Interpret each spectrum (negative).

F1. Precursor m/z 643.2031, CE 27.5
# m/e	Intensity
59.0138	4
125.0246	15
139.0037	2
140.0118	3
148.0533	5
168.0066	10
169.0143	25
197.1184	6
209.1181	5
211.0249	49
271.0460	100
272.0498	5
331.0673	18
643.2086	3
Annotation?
C32H35O14-; most likely C32H36O14 as [M-H]-. No structure assigned.

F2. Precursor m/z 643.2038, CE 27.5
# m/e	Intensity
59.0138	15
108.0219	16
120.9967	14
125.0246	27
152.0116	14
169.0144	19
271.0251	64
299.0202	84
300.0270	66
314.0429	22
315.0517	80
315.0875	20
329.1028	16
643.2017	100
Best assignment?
The ion is C32H35O14-.

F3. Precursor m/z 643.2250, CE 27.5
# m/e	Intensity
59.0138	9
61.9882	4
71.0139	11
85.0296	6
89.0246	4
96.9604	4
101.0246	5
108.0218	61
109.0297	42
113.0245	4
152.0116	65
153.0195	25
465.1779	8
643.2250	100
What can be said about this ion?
C29H39O16-; most likely C29H40O16 as [M-H]-. No structure assigned.

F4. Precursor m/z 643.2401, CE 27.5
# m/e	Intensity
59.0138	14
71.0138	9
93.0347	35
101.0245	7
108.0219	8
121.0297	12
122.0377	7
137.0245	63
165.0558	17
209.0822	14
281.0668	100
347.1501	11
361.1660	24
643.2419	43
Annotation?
The ion is C33H39O13-. Class: Lignan glycosides.

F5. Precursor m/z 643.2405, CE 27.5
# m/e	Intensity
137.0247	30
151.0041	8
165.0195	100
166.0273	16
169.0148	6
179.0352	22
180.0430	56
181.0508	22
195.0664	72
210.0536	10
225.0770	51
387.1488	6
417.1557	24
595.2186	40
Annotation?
The ion is C33H39O13-.

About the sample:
Species named by the depositors: Callistemon rigidus
MS platform: Q Exactive
Study: Reference metabolome of Callistemon rigidus, several tissues, redundant spectra removed
